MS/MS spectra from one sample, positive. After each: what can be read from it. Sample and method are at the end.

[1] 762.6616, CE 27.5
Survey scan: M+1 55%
55.055	6 C4H7+;
57.071	4;
67.055	15 C5H7+;
69.071	16 C5H9+;
81.071	19 C6H9+;
83.086	22 C6H11+;
93.071	6 C7H9+;
95.086	27 C7H11+;
97.006	4;
97.102	17 C7H13+;
107.086	6 C8H11+;
109.102	25 C8H13+;
111.081	4;
111.117	11 C8H15+;
121.102	31 C9H13+;
123.117	11 C9H15+;
135.117	21 C10H15+;
149.133	10 C11H17+;
191.180	9 C14H23+;
209.190	23 C14H25O+;
218.920	6;
226.952	8;
237.222	14 C16H29O+;
283.227	5 C17H31O3+;
311.258	3;
491.411	67 C31H55O4+;
519.442	100 C33H59O4+;
547.473	3
Call: triacylglycerol; TG 44:3; C47H84O6; [M+NH4]+. Observed at 15.9 min.

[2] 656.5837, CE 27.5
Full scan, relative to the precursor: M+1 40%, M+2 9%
57.071	14 C4H9+;
67.055	5 C5H7+;
69.071	5 C5H9+;
71.050	18 C4H7O+;
71.086	16 C5H11+;
81.071	11 C6H9+;
83.086	14 C6H11+;
85.102	10 C6H13+;
89.060	8;
95.086	15 C7H11+;
97.009	8;
97.102	7 C7H13+;
109.102	12 C8H13+;
111.117	4;
123.117	6 C9H15+;
125.133	2;
137.133	4 C10H17+;
229.165	3;
239.237	9 C16H31O+;
257.248	2;
299.295	2;
382.305	2;
383.316	100 C23H43O4+;
384.321	3;
411.346	3;
462.232	2;
523.473	2;
551.504	32 C35H67O4+
Call: [M+NH4]+ of TG 36:0, C39H74O6 (rule-based lipid annotation). Only the total of carbons and double bonds is known. Observed at 15.9 min.

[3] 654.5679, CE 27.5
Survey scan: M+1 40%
57.071	12 C4H9+;
67.055	7 C5H7+;
69.071	12 C5H9+;
71.050	34 C4H7O+;
71.086	12 C5H11+;
81.071	19 C6H9+;
83.086	12 C6H11+;
85.102	6 C6H13+;
89.060	13;
95.086	16 C7H11+;
97.008	23;
97.102	13 C7H13+;
109.102	15 C8H13+;
121.102	9 C9H13+;
123.117	8 C9H15+;
135.117	13 C10H15+;
137.133	8 C10H17+;
151.149	4 C11H19+;
219.211	8 C16H27+;
226.953	4;
237.222	14 C16H29O+;
239.237	9 C16H31O+;
378.772	4;
381.301	100 C23H41O4+;
381.324	8;
383.316	66 C23H43O4+;
549.489	49 C35H65O4+;
581.244	8
Call: C39H76NO6+; most likely C39H72O6 as [M+NH4]+. No structure assigned. Likely class: Glycerolipids. (p = 0.97). Observed at 15.9 min.

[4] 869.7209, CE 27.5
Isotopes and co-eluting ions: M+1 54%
67.055	1 C5H7+;
69.071	1 C5H9+;
81.071	3 C6H9+;
83.086	1 C6H11+;
95.086	2 C7H11+;
97.007	3;
97.102	1 C7H13+;
109.102	1 C8H13+;
111.117	1 C8H15+;
121.102	1;
123.117	1 C9H15+;
135.117	1;
237.222	1 C16H29O+;
293.210	2 C16H30NaO3+;
295.226	1 C16H32NaO3+;
311.259	1 C19H35O3+;
319.226	1 C18H32NaO3+;
321.241	15 C18H34NaO3+;
337.274	1 C21H37O3+;
549.489	4;
571.471	4 C35H64NaO4+;
575.507	1 C37H67O4+;
587.465	4 C35H64NaO5+;
597.486	2 C37H66NaO4+;
613.481	21 C37H66NaO5+;
614.486	1;
615.496	11 C37H68NaO5+;
869.721	100 C53H98NaO7+ precursor
Call: Tentative composition C53H98NaO7+. Observed at 15.9 min.

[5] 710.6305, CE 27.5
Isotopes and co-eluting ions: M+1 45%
57.071	40 C4H9+;
67.055	16 C5H7+;
69.071	15 C5H9+;
71.086	40 C5H11+;
81.071	34 C6H9+;
83.086	28 C6H11+;
85.102	23 C6H13+;
95.086	52 C7H11+;
97.008	17;
97.102	23 C7H13+;
109.102	53 C8H13+;
111.117	11 C8H15+;
121.102	22 C9H13+;
123.117	16 C9H15+;
135.117	19 C10H15+;
137.133	14 C10H17+;
155.143	24 C10H19O+;
183.175	11 C12H23O+;
211.206	11 C14H27O+;
237.222	16 C16H29O+;
437.364	37 C27H49O4+;
439.380	100 C27H51O4+;
465.395	92 C29H53O4+;
467.410	16 C29H55O4+;
493.426	53 C31H57O4+;
521.458	61 C33H61O4+;
549.489	30 C35H65O4+;
553.338	10
Call: [M+NH4]+ of TG 40:1, C43H80O6 (rule-based lipid annotation). Only the total of carbons and double bonds is known. Observed at 15.9 min.

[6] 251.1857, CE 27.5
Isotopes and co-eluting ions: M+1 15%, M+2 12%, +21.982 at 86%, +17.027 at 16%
57.034	6 C3H5O+;
57.071	5 C4H9+;
59.050	100 C3H7O+;
61.066	3;
75.045	4;
77.060	2;
81.071	2;
83.086	4 C6H11+;
89.060	11 C4H9O2+;
95.050	2;
97.008	3;
98.985	61;
99.081	3;
101.097	32 C6H13O+;
117.091	20 C6H13O2+;
119.107	3;
121.123	2;
133.086	4 C6H13O3+;
137.096	3;
149.023	7;
153.070	7;
159.042	14;
174.993	3;
177.149	2;
191.105	3;
233.036	4;
233.154	2;
233.190	4
Call: C12H27O5+; most likely C12H26O5 as [M+H]+. No structure assigned. Likely class: Organooxygen compounds. (p = 0.98). Observed at 15.9 min.
Possible structures for C12H26O5 [M+H]+ (probability): Tetrapropylene glycol, CC(O)COC(C)COC(C)COC(C)CO 31%; 1-[2-[2-(2-hydroxypropoxy)propoxy]propoxy]propan-2-ol, CC(O)COCC(C)OCC(C)OCC(C)O 6%; 3-[3-[3-(3-hydroxypropoxy)propoxy]propoxy]propan-1-ol, OCCCOCCCOCCCOCCCO 5%; CC(O)COC(C)COCC(C)OCC(C)O 3%; not listed 55%

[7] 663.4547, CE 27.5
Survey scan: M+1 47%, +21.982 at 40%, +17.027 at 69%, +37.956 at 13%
55.028	2;
55.030	4;
57.071	2;
65.989	5;
65.991	5;
97.008	3;
383.142	2 C22H24O4P+;
439.204	23 C26H32O4P+;
458.809	1;
495.267	100 C30H40O4P+;
495.304	2;
499.261	4;
551.330	39 C34H48O4P+;
555.324	9;
607.392	7 C38H56O4P+;
611.385	5
Call: [M+H]+ of Tris(2,4-di-tert-butylphenyl)phosphate (C42H63O4P); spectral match. CC(C)(C)c1ccc(OP(=O)(Oc2ccc(C(C)(C)C)cc2C(C)(C)C)Oc2ccc(C(C)(C)C)cc2C(C)(C)C)c(C(C)(C)C)c1. (Organic acids and derivatives > Organic phosphoric acids and derivatives). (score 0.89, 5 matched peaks). Observed at 16.0 min.

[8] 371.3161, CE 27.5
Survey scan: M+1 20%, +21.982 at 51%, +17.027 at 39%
57.071	19 C4H9+;
71.086	27 C5H11+;
73.048	4;
89.061	5;
90.977	6;
91.058	22;
97.008	8;
98.919	6;
101.060	41 C5H9O2+;
107.967	5;
111.045	24 C6H7O2+;
129.055	100 C6H9O3+;
133.105	4;
135.015	3;
146.843	4;
147.065	90 C6H11O4+;
171.102	26;
189.113	7;
190.949	3;
209.925	4;
231.159	10;
268.263	6;
285.010	8;
304.356	4;
305.061	3;
329.085	9;
333.878	3;
353.740	4
Call: C22H42O4, [M+H]+: Di(2-ethylhexyl) adipate or an isomer (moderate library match). CCCCC(CC)COC(=O)CCCCC(=O)OCC(CC)CCCC. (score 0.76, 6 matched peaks). Observed at 16.0 min.

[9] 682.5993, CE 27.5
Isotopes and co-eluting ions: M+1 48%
57.071	14 C4H9+;
66.017	14;
67.055	7 C5H7+;
69.071	9 C5H9+;
71.050	18 C4H7O+;
71.086	19 C5H11+;
80.948	6;
81.071	18 C6H9+;
83.086	19 C6H11+;
85.102	11 C6H13+;
89.060	7;
95.086	23 C7H11+;
97.102	13 C7H13+;
99.081	16 C6H11O+;
109.102	13 C8H13+;
121.102	10 C9H13+;
123.117	11 C9H15+;
135.117	12 C10H15+;
137.133	6 C10H17+;
216.923	28;
226.952	15;
239.237	7 C16H31O+;
265.253	10 C18H33O+;
383.316	41 C23H43O4+;
409.332	100 C25H45O4+;
411.347	28 C25H47O4+;
549.490	25 C35H65O4+;
577.520	29 C37H69O4+
Call: Level 3: TG 38:1 | C41H76O6 | [M+NH4]+. Sum composition; the individual chains are not resolved. Observed at 16.0 min.

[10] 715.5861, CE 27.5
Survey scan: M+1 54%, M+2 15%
57.071	8 C4H9+;
67.055	2 C5H7+;
69.071	3 C5H9+;
71.086	5 C5H11+;
81.071	5 C6H9+;
83.086	4 C6H11+;
85.102	4 C6H13+;
95.086	5 C7H11+;
97.008	2;
97.102	5 C7H13+;
109.102	6 C8H13+;
123.117	3 C9H15+;
127.112	4 C8H15O+;
135.117	3 C10H15+;
237.222	3 C16H29O+;
437.364	11 C27H49O4+;
439.380	9 C27H51O4+;
459.346	8 C27H48NaO4+;
461.361	8 C27H50NaO4+;
465.394	9;
487.377	7 C29H52NaO4+;
493.426	2;
515.409	3 C31H56NaO4+;
521.457	5;
543.441	4 C33H60NaO4+;
549.489	13;
571.471	9 C35H64NaO4+;
715.586	100 C43H80NaO6+ precursor
Call: C43H80NaO6+; most likely C43H80O6 as [M+Na]+. No structure assigned. Likely class: Glycerolipids. (p = 0.98). Observed at 16.0 min.

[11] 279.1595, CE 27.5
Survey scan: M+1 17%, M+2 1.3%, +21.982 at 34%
57.071	20 C4H9+;
87.045	1;
101.060	1;
149.024	100 C8H5O3+;
167.034	5 C8H7O4+;
191.071	15 C11H11O3+;
209.081	21 C11H13O4+
Call: C16H23O4+; most likely C16H22O4 as [M+H]+. No structure assigned. (p = 0.96). Observed at 16.0 min.
Possible structures for C16H22O4 [M+H]+ (probability): 2-O-pentan-2-yl 1-O-propyl benzene-1,2-dicarboxylate, CCCOC(=O)c1ccccc1C(=O)OC(C)CCC 6%; Dibutyl phthalate, CCCCOC(=O)c1ccccc1C(=O)OCCCC 4%; Diisobutyl phthalate, CC(C)COC(=O)c1ccccc1C(=O)OCC(C)C 3%; not listed 87%

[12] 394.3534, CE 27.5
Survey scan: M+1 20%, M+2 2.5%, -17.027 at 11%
57.071	5 C4H9+;
60.077	4;
71.086	8 C5H11+;
80.948	8;
85.102	7 C6H13+;
89.060	87;
93.870	4;
97.006	13;
98.046	4;
107.071	18 C4H11O3+;
133.086	74;
149.118	7 C7H17O3+;
151.097	10 C6H15O4+;
177.112	10;
195.123	100 C8H19O5+;
342.051	5;
356.094	5;
377.264	7
Call: C21H48NO5+; most likely C21H44O5 as [M+NH4]+. No structure assigned. Likely class: Organooxygen compounds. (p = 0.96). Observed at 16.0 min.
Possible structures for C21H44O5 [M+NH4]+ (probability): 2-[2-[2-(2-tridecoxyethoxy)ethoxy]ethoxy]ethanol, CCCCCCCCCCCCCOCCOCCOCCOCCO 13%; 2-[2-[2-(2-tridecan-7-yloxyethoxy)ethoxy]ethoxy]ethanol, CCCCCCC(CCCCCC)OCCOCCOCCOCCO 6%; CCCCCCCCCCCC(C)OCCOCCOCCOCCO (in silico) 4%; not listed 77%

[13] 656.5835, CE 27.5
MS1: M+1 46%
57.071	17 C4H9+;
67.055	4;
69.071	7 C5H9+;
71.050	19 C4H7O+;
71.086	14 C5H11+;
81.071	10 C6H9+;
83.086	9 C6H11+;
85.102	11 C6H13+;
89.060	9;
95.086	21 C7H11+;
97.007	7;
97.009	3;
97.102	5 C7H13+;
99.081	3;
109.102	10 C8H13+;
111.117	6 C8H15+;
123.117	7 C9H15+;
133.086	3;
137.133	6 C10H17+;
165.164	3;
239.238	8 C16H31O+;
383.316	100 C23H43O4+;
411.347	9 C25H47O4+;
452.111	3;
456.666	3;
490.354	3;
523.472	4 C33H63O4+;
551.505	26 C35H67O4+
Call: triacylglycerol; TG 36:0; C39H74O6; [M+NH4]+. Only the total of carbons and double bonds is known. Observed at 16.1 min.

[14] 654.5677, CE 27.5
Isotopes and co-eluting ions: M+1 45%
57.071	16 C4H9+;
67.055	14 C5H7+;
69.071	15 C5H9+;
71.050	40 C4H7O+;
71.086	10 C5H11+;
81.071	19 C6H9+;
83.086	21 C6H11+;
85.102	7 C6H13+;
89.060	15;
95.086	20 C7H11+;
97.005	14;
97.009	33;
97.102	22 C7H13+;
109.102	16 C8H13+;
111.117	10 C8H15+;
121.101	9 C9H13+;
123.117	10 C9H15+;
128.954	7;
135.117	15 C10H15+;
137.133	8 C10H17+;
149.133	8 C11H17+;
219.211	7 C16H27+;
229.077	12;
237.221	20 C16H29O+;
239.237	9 C16H31O+;
381.300	100 C23H41O4+;
383.316	66 C23H43O4+;
549.490	50 C35H65O4+
Call: C39H76NO6+; most likely C39H72O6 as [M+NH4]+. No structure assigned. Likely class: Glycerolipids. (p = 0.97). Observed at 16.1 min.

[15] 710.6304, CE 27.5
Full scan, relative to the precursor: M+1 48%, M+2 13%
57.071	48 C4H9+;
61.054	3;
67.055	13 C5H7+;
69.071	14 C5H9+;
71.086	17 C5H11+;
81.071	24 C6H9+;
83.086	21 C6H11+;
85.102	11 C6H13+;
95.086	28 C7H11+;
97.102	16 C7H13+;
107.086	3;
109.102	25 C8H13+;
111.117	7 C8H15+;
121.102	12 C9H13+;
123.117	12 C9H15+;
127.112	42 C8H15O+;
135.117	12 C10H15+;
137.133	8 C10H17+;
145.122	13 C8H17O2+;
149.133	5 C11H17+;
219.211	6 C16H27+;
237.222	19 C16H29O+;
239.237	8 C16H31O+;
437.363	100 C27H49O4+;
439.379	71 C27H51O4+;
465.394	3;
521.458	3;
549.489	73 C35H65O4+
Call: Level 3: TG 40:1 | C43H80O6 | [M+NH4]+. Observed at 16.1 min.

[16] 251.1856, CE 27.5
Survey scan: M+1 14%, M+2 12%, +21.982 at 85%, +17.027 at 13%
53.039	3;
57.034	8 C3H5O+;
57.071	5 C4H9+;
59.050	100 C3H7O+;
61.066	3;
75.045	6 C3H7O2+;
81.071	3;
83.086	6 C6H11+;
89.060	14 C4H9O2+;
95.050	4;
95.086	4;
98.985	74;
101.097	32 C6H13O+;
116.995	3;
117.091	23 C6H13O2+;
119.107	4 C6H15O2+;
123.081	3;
133.086	4;
137.096	4 C9H13O+;
149.024	11;
153.070	9;
159.042	19;
174.993	4;
177.149	4;
191.105	4;
209.081	3;
233.037	4;
233.190	4
Call: C12H27O5+; most likely C12H26O5 as [M+H]+. No structure assigned. Likely class: Organooxygen compounds. (p = 0.98). Observed at 16.1 min.
Possible structures for C12H26O5 [M+H]+ (probability): Tetrapropylene glycol, CC(O)COC(C)COC(C)COC(C)CO 31%; 1-[2-[2-(2-hydroxypropoxy)propoxy]propoxy]propan-2-ol, CC(O)COCC(C)OCC(C)OCC(C)O 6%; 3-[3-[3-(3-hydroxypropoxy)propoxy]propoxy]propan-1-ol, OCCCOCCCOCCCOCCCO 5%; CC(O)COC(C)COCC(C)OCC(C)O 3%; not listed 55%

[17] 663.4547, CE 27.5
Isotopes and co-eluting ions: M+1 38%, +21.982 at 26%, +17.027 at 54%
55.028	1;
55.030	4;
57.071	3;
97.005	3;
97.009	4;
229.151	2;
383.141	4 C22H24O4P+;
439.204	28 C26H32O4P+;
495.267	100 C30H40O4P+;
495.295	2;
499.262	2;
551.330	39 C34H48O4P+;
555.324	9;
607.393	8 C38H56O4P+;
611.388	4;
654.846	1;
663.456	1 C42H64O4P+ precursor
Call: [M+H]+ of Tris(2,4-di-tert-butylphenyl)phosphate (C42H63O4P); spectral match. CC(C)(C)c1ccc(OP(=O)(Oc2ccc(C(C)(C)C)cc2C(C)(C)C)Oc2ccc(C(C)(C)C)cc2C(C)(C)C)c(C(C)(C)C)c1. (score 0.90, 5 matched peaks). Observed at 16.1 min.

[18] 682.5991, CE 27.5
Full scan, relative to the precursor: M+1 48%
57.071	17 C4H9+;
67.055	10 C5H7+;
69.071	12 C5H9+;
71.050	16 C4H7O+;
71.086	24 C5H11+;
81.071	20 C6H9+;
83.086	16 C6H11+;
85.102	8 C6H13+;
89.060	7;
95.086	23 C7H11+;
97.102	12 C7H13+;
99.081	20 C6H11O+;
109.102	12 C8H13+;
111.117	8 C8H15+;
117.091	8 C6H13O2+;
121.102	11 C9H13+;
123.117	8 C9H15+;
135.117	9 C10H15+;
149.133	7 C11H17+;
216.923	36;
226.952	17;
237.222	9 C16H29O+;
239.238	8 C16H31O+;
383.316	37 C23H43O4+;
409.332	100 C25H45O4+;
411.348	28 C25H47O4+;
549.489	32 C35H65O4+;
577.521	24 C37H69O4+
Call: Lipid: TG 38:1 (C41H76O6, [M+NH4]+). Observed at 16.2 min.

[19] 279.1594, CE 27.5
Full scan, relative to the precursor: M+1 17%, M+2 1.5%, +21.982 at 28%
57.071	18 C4H9+;
87.045	1;
101.060	2;
149.024	100 C8H5O3+;
167.034	6 C8H7O4+;
191.071	14 C11H11O3+;
209.081	21 C11H13O4+
Call: C16H23O4+; most likely C16H22O4 as [M+H]+. No structure assigned. Likely class: Benzene and substituted derivatives. (p = 0.96). Observed at 16.2 min.
Possible structures for C16H22O4 [M+H]+ (probability): 2-O-pentan-2-yl 1-O-propyl benzene-1,2-dicarboxylate, CCCOC(=O)c1ccccc1C(=O)OC(C)CCC 6%; Dibutyl phthalate, CCCCOC(=O)c1ccccc1C(=O)OCCCC 4%; Diisobutyl phthalate, CC(C)COC(=O)c1ccccc1C(=O)OCC(C)C 3%; not listed 87%

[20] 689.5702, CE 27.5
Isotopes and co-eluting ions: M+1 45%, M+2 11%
57.071	14 C4H9+;
69.071	2 C5H9+;
71.086	9 C5H11+;
81.071	5 C6H9+;
83.086	4 C6H11+;
85.102	5 C6H13+;
89.060	2;
90.030	2;
95.086	8 C7H11+;
97.006	7;
97.009	4;
97.102	3 C7H13+;
109.102	7 C8H13+;
123.118	2 C9H15+;
127.112	8 C8H15O+;
137.133	2 C10H17+;
195.889	2;
211.207	4 C14H27O+;
216.923	3;
239.238	2 C16H31O+;
344.914	2;
411.348	25 C25H47O4+;
433.330	19 C25H46NaO4+;
439.380	17 C27H51O4+;
461.360	11;
523.473	27;
545.456	14 C33H62NaO4+;
689.570	100 C41H78NaO6+ precursor
Call: C41H78NaO6+; most likely C41H78O6 as [M+Na]+. No structure assigned. (p = 0.97). Observed at 16.2 min.

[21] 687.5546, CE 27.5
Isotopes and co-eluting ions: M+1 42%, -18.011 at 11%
57.071	10 C4H9+;
69.071	4 C5H9+;
71.086	7 C5H11+;
81.071	4 C6H9+;
83.086	4 C6H11+;
91.058	5;
95.086	10 C7H11+;
97.005	6;
97.009	17;
97.102	4 C7H13+;
99.081	6 C6H11O+;
133.105	3;
149.045	4 C5H9O5+;
228.949	5;
319.225	6 C18H32NaO3+;
360.030	6;
361.026	9;
383.317	8 C23H43O4+;
386.388	3;
405.299	3 C23H42NaO4+;
409.331	20 C23H46NaO4+;
411.349	5 C25H47O4+;
431.314	15 C25H44NaO4+;
549.487	6 C33H66NaO4+;
571.471	7 C35H64NaO4+;
577.520	11;
599.502	9 C37H68NaO4+;
687.555	100 C41H76NaO6+ precursor
Call: C41H76NaO6+; most likely C41H76O6 as [M+Na]+. No structure assigned. (p = 0.95). Observed at 16.2 min.

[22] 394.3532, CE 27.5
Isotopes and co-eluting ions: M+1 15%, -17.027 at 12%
57.071	7 C4H9+;
63.032	4;
63.078	4;
66.034	25;
66.036	19;
71.086	6 C5H11+;
85.102	5 C6H13+;
89.060	73;
97.008	14;
102.128	4;
107.071	11 C4H11O3+;
133.086	68;
145.954	5;
149.118	7 C7H17O3+;
151.097	14 C6H15O4+;
164.022	4;
177.113	12;
195.123	100 C8H19O5+;
315.096	4;
376.190	4;
377.263	9;
394.348	12
Call: Composition C21H48NO5+; not identified further. Likely class: Organooxygen compounds. (p = 1.00). Observed at 16.2 min.

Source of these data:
Organism: Homo sapiens
Instrument: Thermo Q Exactive Orbitrap
Study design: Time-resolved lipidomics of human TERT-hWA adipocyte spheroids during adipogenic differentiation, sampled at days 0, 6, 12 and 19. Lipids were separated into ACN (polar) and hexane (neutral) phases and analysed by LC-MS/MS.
Treatment: adipogenic differentiation cocktail
Material: Adipocyte spheroids
Extract: hexane phase
Method: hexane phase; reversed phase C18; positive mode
Strain: TERT-hWA
Time: day 19
Data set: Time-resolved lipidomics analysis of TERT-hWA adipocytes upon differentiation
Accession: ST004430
